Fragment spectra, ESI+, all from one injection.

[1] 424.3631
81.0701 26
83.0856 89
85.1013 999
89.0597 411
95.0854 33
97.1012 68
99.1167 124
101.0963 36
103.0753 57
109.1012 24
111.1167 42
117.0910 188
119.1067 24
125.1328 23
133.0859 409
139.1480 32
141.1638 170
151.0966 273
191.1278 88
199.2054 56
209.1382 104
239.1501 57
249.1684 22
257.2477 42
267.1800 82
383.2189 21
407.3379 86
C22H50NO6+; most likely C22H46O6 as [M+NH4]+. No structure assigned. Class: Organooxygen compounds. (p = 0.98). It comes off at 10.9 min.
Annotated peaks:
- 83.0856 = C6H11+
- 85.1013 = C6H13+
- 97.1012 = C7H13+
- 99.1167 = C7H15+
- 103.0753 = C5H11O2+
- 111.1167 = C8H15+
- 117.0910 = C6H13O2+
- 141.1638 = C10H21+
- 151.0966 = C6H15O4+
- 191.1278 = C9H19O4+
- 199.2054 = C13H27O+
- 209.1382 = C9H21O5+
- 267.1800 = C12H27O6+ (C10H23N lost)
- 407.3379 = C22H47O6+ (NH3 lost)
Candidates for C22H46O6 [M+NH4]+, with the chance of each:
- CCCCCCCCCCOCC(C)OCC(C)OCCOCCOCCO (in silico), p=0.17
- none of these, p=0.83

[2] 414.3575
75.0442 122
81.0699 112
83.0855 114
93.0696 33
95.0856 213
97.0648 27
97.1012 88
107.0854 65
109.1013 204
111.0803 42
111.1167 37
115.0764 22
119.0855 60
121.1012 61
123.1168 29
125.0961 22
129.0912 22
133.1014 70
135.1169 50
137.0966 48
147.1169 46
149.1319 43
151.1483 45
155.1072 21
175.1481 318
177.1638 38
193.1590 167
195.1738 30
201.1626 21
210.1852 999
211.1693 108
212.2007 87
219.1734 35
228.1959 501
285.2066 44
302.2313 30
Ion formula probably C24H48NO4+. (p = 0.85). It comes off at 11.3 min.
Annotated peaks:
- 75.0442 = C3H7O2+
- 81.0699 = C6H9+
- 83.0855 = C6H11+
- 95.0856 = C7H11+
- 97.1012 = C7H13+
- 107.0854 = C8H11+
- 109.1013 = C8H13+
- 111.0803 = C7H11O+
- 119.0855 = C9H11+
- 121.1012 = C9H13+
- 133.1014 = C10H13+
- 135.1169 = C10H15+
- 137.0966 = C9H13O+
- 147.1169 = C11H15+
- 149.1319 = C11H17+
- 151.1483 = C11H19+
- 175.1481 = C13H19+
- 193.1590 = C13H21O+
- 210.1852 = C13H24NO+
- 211.1693 = C13H23O2+
- 212.2007 = C13H26NO+
- 228.1959 = C13H26NO2+ (C11H22O2 lost)
- 285.2066 = C16H29O4+ (C8H19N lost)

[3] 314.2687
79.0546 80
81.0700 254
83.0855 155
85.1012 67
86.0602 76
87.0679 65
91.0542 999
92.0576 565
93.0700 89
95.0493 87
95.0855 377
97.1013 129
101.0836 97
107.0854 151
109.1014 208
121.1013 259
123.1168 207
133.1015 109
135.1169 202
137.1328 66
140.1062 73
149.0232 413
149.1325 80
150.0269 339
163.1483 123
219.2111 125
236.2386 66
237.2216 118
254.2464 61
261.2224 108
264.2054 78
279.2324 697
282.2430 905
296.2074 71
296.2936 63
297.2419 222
Ion formula C18H36NO3+; adduct and structure open. (p = 1.00). It comes off at 10.6 min.
Annotated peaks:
- 79.0546 = C6H7+
- 81.0700 = C6H9+
- 83.0855 = C6H11+
- 85.1012 = C6H13+
- 86.0602 = C4H8NO+
- 91.0542 = C7H7+
- 93.0700 = C7H9+
- 95.0493 = C6H7O+
- 95.0855 = C7H11+
- 97.1013 = C7H13+
- 107.0854 = C8H11+
- 109.1014 = C8H13+
- 121.1013 = C9H13+ (C9H23NO3 lost)
- 123.1168 = C9H15+ (C9H21NO3 lost)
- 133.1015 = C10H13+ (C8H23NO3 lost)
- 135.1169 = C10H15+ (C8H21NO3 lost)
- 137.1328 = C10H17+ (C8H19NO3 lost)
- 140.1062 = C8H14NO+ (C10H22O2 lost)
- 149.1325 = C11H17+ (C7H19NO3 lost)
- 163.1483 = C12H19+ (C6H17NO3 lost)
- 219.2111 = C16H27+ (C2H9NO3 lost)
- 237.2216 = C16H29O+ (C2H7NO2 lost)
- 279.2324 = C18H31O2+ (H2O + NH3 lost)
- 282.2430 = C17H32NO2+ (CH4O lost)
- 297.2419 = C18H33O3+ (NH3 lost)

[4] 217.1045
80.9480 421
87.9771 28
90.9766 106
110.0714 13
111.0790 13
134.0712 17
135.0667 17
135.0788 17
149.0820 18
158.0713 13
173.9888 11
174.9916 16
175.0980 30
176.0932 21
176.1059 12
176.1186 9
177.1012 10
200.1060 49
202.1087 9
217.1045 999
No confident match or formula. It comes off at 12.5 min.

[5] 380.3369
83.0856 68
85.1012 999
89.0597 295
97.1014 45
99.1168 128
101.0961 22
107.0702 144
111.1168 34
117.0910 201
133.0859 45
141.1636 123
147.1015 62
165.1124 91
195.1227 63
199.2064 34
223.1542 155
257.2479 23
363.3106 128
C20H46NO5+; most likely C20H42O5 as [M+NH4]+. No structure assigned. Class: Organooxygen compounds. (p = 0.98). It comes off at 10.9 min.
Annotated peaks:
- 83.0856 = C6H11+
- 85.1012 = C6H13+
- 97.1014 = C7H13+
- 99.1168 = C7H15+
- 107.0702 = C4H11O3+
- 117.0910 = C6H13O2+
- 141.1636 = C10H21+
- 147.1015 = C7H15O3+
- 165.1124 = C7H17O4+
- 195.1227 = C8H19O5+ (C12H27N lost)
- 223.1542 = C10H23O5+ (C10H23N lost)
- 363.3106 = C20H43O5+ (NH3 lost)

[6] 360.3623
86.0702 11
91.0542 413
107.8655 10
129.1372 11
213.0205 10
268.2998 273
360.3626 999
Ion formula C25H46N+; adduct and structure open. Class: Benzene and substituted derivatives. (p = 1.00). It comes off at 12.7 min.
Annotated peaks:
- 91.0542 = C7H7+
- 268.2998 = C18H38N+ (C7H8 lost)
- 360.3626 = precursor

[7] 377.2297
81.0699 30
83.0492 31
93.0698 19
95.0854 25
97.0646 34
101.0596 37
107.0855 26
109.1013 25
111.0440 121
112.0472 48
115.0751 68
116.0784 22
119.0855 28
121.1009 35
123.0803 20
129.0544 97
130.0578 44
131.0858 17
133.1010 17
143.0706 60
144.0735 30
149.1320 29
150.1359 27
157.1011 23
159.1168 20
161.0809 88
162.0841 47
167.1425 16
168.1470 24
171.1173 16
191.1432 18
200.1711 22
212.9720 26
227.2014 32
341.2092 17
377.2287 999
C20H34NaO5+; most likely C20H34O5 as [M+Na]+. No structure assigned. (p = 0.91). It comes off at 10.6 min.
Annotated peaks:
- 81.0699 = C6H9+
- 83.0492 = C5H7O+
- 93.0698 = C7H9+
- 95.0854 = C7H11+
- 97.0646 = C6H9O+
- 101.0596 = C5H9O2+
- 107.0855 = C8H11+
- 109.1013 = C8H13+
- 111.0440 = C6H7O2+
- 115.0751 = C6H11O2+
- 119.0855 = C9H11+
- 121.1009 = C9H13+
- 123.0803 = C8H11O+
- 129.0544 = C6H9O3+
- 131.0858 = C10H11+
- 133.1010 = C10H13+
- 143.0706 = C7H11O3+
- 149.1320 = C11H17+
- 157.1011 = C12H13+
- 159.1168 = C12H15+
- 161.0809 = C7H13O4+
- 167.1425 = C11H19O+
- 171.1173 = C13H15+
- 191.1432 = C13H19O+ (C7H15NaO4 lost)
- 227.2014 = C14H27O2+ (C6H7NaO3 lost)
- 377.2287 = precursor

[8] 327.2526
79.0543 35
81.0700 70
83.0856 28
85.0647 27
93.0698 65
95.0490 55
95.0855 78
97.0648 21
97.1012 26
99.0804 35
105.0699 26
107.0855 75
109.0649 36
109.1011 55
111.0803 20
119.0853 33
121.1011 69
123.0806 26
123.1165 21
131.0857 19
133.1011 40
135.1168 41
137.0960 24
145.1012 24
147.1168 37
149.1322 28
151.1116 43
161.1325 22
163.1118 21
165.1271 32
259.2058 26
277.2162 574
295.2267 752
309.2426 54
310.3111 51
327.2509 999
Unknown. It comes off at 10.6 min.

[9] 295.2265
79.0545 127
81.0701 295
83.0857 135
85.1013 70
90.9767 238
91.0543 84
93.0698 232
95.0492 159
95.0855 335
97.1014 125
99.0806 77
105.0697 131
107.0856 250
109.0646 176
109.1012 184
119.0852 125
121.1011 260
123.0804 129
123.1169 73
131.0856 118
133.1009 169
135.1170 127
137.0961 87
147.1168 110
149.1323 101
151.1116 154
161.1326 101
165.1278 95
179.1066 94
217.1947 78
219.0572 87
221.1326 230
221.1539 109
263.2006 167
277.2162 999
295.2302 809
Tentative: FA 18:3;O (C18H30O3, [M+H]+). Class: fatty acid. Co-elutes with scan 8, which gives this ion as a fragment: possibly formed in the source. It comes off at 10.6 min.
Annotated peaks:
- 79.0545 = C6H7+
- 81.0701 = C6H9+
- 83.0857 = C6H11+
- 85.1013 = C6H13+
- 91.0543 = C7H7+
- 93.0698 = C7H9+
- 95.0492 = C6H7O+
- 95.0855 = C7H11+
- 97.1014 = C7H13+ (C11H18O3 lost)
- 99.0806 = C6H11O+ (C12H20O2 lost)
- 105.0697 = C8H9+ (C10H22O3 lost)
- 107.0856 = C8H11+ (C10H20O3 lost)
- 109.1012 = C8H13+ (C10H18O3 lost)
- 119.0852 = C9H11+ (C9H20O3 lost)
- 121.1011 = C9H13+ (C9H18O3 lost)
- 123.0804 = C8H11O+ (C10H20O2 lost)
- 123.1169 = C9H15+ (C9H16O3 lost)
- 131.0856 = C10H11+ (C8H20O3 lost)
- 133.1009 = C10H13+ (C8H18O3 lost)
- 135.1170 = C10H15+ (C8H16O3 lost)
- 137.0961 = C9H13O+ (C9H18O2 lost)
- 147.1168 = C11H15+ (C7H16O3 lost)
- 149.1323 = C11H17+ (C7H14O3 lost)
- 151.1116 = C10H15O+ (C8H16O2 lost)
- 161.1326 = C12H17+ (C6H14O3 lost)
- 165.1278 = C11H17O+ (C7H14O2 lost)
- 277.2162 = C18H29O2+ (H2O lost)
- 295.2302 = precursor

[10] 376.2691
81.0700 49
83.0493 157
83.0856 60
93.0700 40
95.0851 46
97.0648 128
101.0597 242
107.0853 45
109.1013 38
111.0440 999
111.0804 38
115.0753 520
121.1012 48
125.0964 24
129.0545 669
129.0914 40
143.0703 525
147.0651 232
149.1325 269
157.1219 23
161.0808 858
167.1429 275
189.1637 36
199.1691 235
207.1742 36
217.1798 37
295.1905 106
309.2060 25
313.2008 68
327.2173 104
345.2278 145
Ion formula C19H38NO6+; adduct and structure open. Class: Fatty Acyls. (p = 1.00). It comes off at 10.6 min.
Annotated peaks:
- 81.0700 = C6H9+
- 83.0493 = C5H7O+
- 83.0856 = C6H11+
- 95.0851 = C7H11+
- 97.0648 = C6H9O+
- 101.0597 = C5H9O2+
- 107.0853 = C8H11+
- 111.0440 = C6H7O2+
- 115.0753 = C6H11O2+
- 121.1012 = C9H13+
- 129.0545 = C6H9O3+
- 129.0914 = C7H13O2+
- 143.0703 = C7H11O3+
- 147.0651 = C6H11O4+
- 149.1325 = C11H17+
- 161.0808 = C7H13O4+
- 167.1429 = C11H19O+
- 199.1691 = C12H23O2+ (C7H15NO4 lost)
- 295.1905 = C17H27O4+ (C2H11NO2 lost)
- 313.2008 = C17H29O5+ (C2H9NO lost)
- 327.2173 = C18H31O5+ (CH7NO lost)
- 345.2278 = C18H33O6+ (CH5N lost)

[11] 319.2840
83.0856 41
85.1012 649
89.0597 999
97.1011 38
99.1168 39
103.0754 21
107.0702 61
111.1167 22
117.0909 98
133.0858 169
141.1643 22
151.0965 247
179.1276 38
Ion formula C18H39O4+; adduct and structure open. Class: Organooxygen compounds. (p = 1.00). It comes off at 10.9 min.
Annotated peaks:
- 83.0856 = C6H11+
- 85.1012 = C6H13+
- 107.0702 = C4H11O3+
- 117.0909 = C6H13O2+
- 151.0965 = C6H15O4+ (C12H24 lost)

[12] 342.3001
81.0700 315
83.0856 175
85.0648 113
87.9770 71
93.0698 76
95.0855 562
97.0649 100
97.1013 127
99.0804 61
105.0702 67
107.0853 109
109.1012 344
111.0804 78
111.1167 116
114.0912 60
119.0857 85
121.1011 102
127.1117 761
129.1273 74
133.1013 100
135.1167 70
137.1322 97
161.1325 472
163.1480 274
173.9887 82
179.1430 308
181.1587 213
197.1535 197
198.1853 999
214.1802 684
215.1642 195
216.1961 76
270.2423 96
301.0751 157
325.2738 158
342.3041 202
Ion formula C20H40NO3+; adduct and structure open. (p = 0.91). It comes off at 10.8 min.
Annotated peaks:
- 81.0700 = C6H9+
- 83.0856 = C6H11+
- 85.0648 = C5H9O+
- 93.0698 = C7H9+
- 95.0855 = C7H11+
- 97.0649 = C6H9O+
- 97.1013 = C7H13+
- 99.0804 = C6H11O+
- 105.0702 = C8H9+
- 107.0853 = C8H11+
- 109.1012 = C8H13+
- 111.0804 = C7H11O+
- 111.1167 = C8H15+
- 114.0912 = C6H12NO+
- 119.0857 = C9H11+
- 121.1011 = C9H13+
- 127.1117 = C8H15O+
- 129.1273 = C8H17O+
- 133.1013 = C10H13+
- 135.1167 = C10H15+
- 137.1322 = C10H17+
- 161.1325 = C12H17+ (C8H23NO3 lost)
- 163.1480 = C12H19+ (C8H21NO3 lost)
- 179.1430 = C12H19O+ (C8H21NO2 lost)
- 181.1587 = C12H21O+ (C8H19NO2 lost)
- 197.1535 = C12H21O2+ (C8H19NO lost)
- 198.1853 = C12H24NO+ (C8H16O2 lost)
- 214.1802 = C12H24NO2+ (C8H16O lost)
- 215.1642 = C12H23O3+ (C8H17N lost)
- 216.1961 = C12H26NO2+ (C8H14O lost)
- 270.2423 = C16H32NO2+ (C4H8O lost)
- 325.2738 = C20H37O3+ (NH3 lost)
- 342.3041 = precursor

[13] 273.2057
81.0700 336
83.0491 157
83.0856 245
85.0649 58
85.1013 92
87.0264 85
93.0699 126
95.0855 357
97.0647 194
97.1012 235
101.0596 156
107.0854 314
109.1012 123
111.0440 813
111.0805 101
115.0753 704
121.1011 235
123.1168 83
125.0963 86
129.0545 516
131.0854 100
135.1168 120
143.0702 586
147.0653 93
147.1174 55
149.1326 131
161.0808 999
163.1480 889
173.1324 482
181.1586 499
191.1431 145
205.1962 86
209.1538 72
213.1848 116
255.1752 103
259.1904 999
C15H29O4+; most likely C15H28O4 as [M+H]+. No structure assigned. Class: Fatty Acyls. (p = 0.99). It comes off at 10.7 min.
Annotated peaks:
- 81.0700 = C6H9+ (C9H20O4 lost)
- 83.0491 = C5H7O+ (C10H22O3 lost)
- 83.0856 = C6H11+ (C9H18O4 lost)
- 85.0649 = C5H9O+ (C10H20O3 lost)
- 85.1013 = C6H13+ (C9H16O4 lost)
- 93.0699 = C7H9+ (C8H20O4 lost)
- 95.0855 = C7H11+ (C8H18O4 lost)
- 97.0647 = C6H9O+ (C9H20O3 lost)
- 97.1012 = C7H13+ (C8H16O4 lost)
- 101.0596 = C5H9O2+ (C10H20O2 lost)
- 107.0854 = C8H11+ (C7H18O4 lost)
- 109.1012 = C8H13+ (C7H16O4 lost)
- 111.0440 = C6H7O2+ (C9H22O2 lost)
- 111.0805 = C7H11O+ (C8H18O3 lost)
- 115.0753 = C6H11O2+ (C9H18O2 lost)
- 121.1011 = C9H13+ (C6H16O4 lost)
- 123.1168 = C9H15+ (C6H14O4 lost)
- 125.0963 = C8H13O+ (C7H16O3 lost)
- 129.0545 = C6H9O3+ (C9H20O lost)
- 131.0854 = C10H11+ (C5H18O4 lost)
- 135.1168 = C10H15+ (C5H14O4 lost)
- 143.0702 = C7H11O3+ (C8H18O lost)
- 147.0653 = C6H11O4+ (C9H18 lost)
- 147.1174 = C11H15+ (C4H14O4 lost)
- 149.1326 = C11H17+ (C4H12O4 lost)
- 161.0808 = C7H13O4+ (C8H16 lost)
- 163.1480 = C12H19+ (C3H10O4 lost)
- 173.1324 = C13H17+ (C2H12O4 lost)
- 181.1586 = C12H21O+ (C3H8O3 lost)
- 191.1431 = C13H19O+ (C2H10O3 lost)
- 209.1538 = C13H21O2+ (C2H8O2 lost)
- 213.1848 = C13H25O2+ (C2H4O2 lost)
- 259.1904 = C14H27O4+ (CH2 lost)

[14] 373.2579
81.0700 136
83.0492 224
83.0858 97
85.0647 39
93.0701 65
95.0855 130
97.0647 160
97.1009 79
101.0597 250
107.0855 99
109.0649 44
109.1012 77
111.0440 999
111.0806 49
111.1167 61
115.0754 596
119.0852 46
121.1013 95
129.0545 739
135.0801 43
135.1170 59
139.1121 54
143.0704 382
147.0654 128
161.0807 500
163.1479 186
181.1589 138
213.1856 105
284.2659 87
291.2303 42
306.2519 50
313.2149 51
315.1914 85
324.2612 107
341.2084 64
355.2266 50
C20H37O6+; most likely C20H36O6 as [M+H]+. No structure assigned. Class: Fatty Acyls. (p = 0.99). It comes off at 10.8 min.
Annotated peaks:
- 81.0700 = C6H9+
- 83.0492 = C5H7O+
- 83.0858 = C6H11+
- 93.0701 = C7H9+
- 95.0855 = C7H11+
- 97.0647 = C6H9O+
- 97.1009 = C7H13+
- 101.0597 = C5H9O2+
- 107.0855 = C8H11+
- 109.0649 = C7H9O+
- 109.1012 = C8H13+
- 111.0440 = C6H7O2+
- 111.0806 = C7H11O+
- 111.1167 = C8H15+
- 115.0754 = C6H11O2+
- 119.0852 = C9H11+
- 121.1013 = C9H13+
- 129.0545 = C6H9O3+
- 135.0801 = C9H11O+
- 135.1170 = C10H15+
- 139.1121 = C9H15O+
- 143.0704 = C7H11O3+
- 147.0654 = C6H11O4+
- 161.0807 = C7H13O4+
- 163.1479 = C12H19+
- 181.1589 = C12H21O+ (C8H16O5 lost)
- 213.1856 = C13H25O2+ (C7H12O4 lost)

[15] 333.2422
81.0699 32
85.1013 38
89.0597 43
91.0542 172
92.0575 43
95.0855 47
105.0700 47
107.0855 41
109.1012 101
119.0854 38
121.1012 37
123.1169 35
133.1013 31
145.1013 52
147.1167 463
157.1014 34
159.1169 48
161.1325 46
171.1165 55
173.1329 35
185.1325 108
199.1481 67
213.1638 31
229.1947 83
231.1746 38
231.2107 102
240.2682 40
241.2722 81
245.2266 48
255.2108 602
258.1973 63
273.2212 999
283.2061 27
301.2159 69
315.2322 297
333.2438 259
Ion formula C21H33O3+; adduct and structure open. Class: Prenol lipids. (p = 1.00). It comes off at 10.9 min.
Annotated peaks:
- 91.0542 = C7H7+
- 95.0855 = C7H11+
- 105.0700 = C8H9+
- 107.0855 = C8H11+
- 109.1012 = C8H13+
- 145.1013 = C11H13+ (C10H20O3 lost)
- 147.1167 = C11H15+ (C10H18O3 lost)
- 159.1169 = C12H15+ (C9H18O3 lost)
- 161.1325 = C12H17+ (C9H16O3 lost)
- 171.1165 = C13H15+ (C8H18O3 lost)
- 185.1325 = C14H17+ (C7H16O3 lost)
- 199.1481 = C15H19+ (C6H14O3 lost)
- 229.1947 = C17H25+ (C4H8O3 lost)
- 231.2107 = C17H27+ (C4H6O3 lost)
- 245.2266 = C18H29+ (C3H4O3 lost)
- 255.2108 = C19H27+ (C2H6O3 lost)
- 273.2212 = C19H29O+ (C2H4O2 lost)
- 301.2159 = C20H29O2+ (CH4O lost)
- 315.2322 = C21H31O2+ (H2O lost)
- 333.2438 = precursor

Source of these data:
Source given for the study: environmental samples
Instrument: Q Exactive
Sample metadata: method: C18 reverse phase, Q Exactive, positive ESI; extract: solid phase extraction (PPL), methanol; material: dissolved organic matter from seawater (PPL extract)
Project: Lab ETNP 2017 and 2018
Keywords: DOM, marine metabolomes
Repository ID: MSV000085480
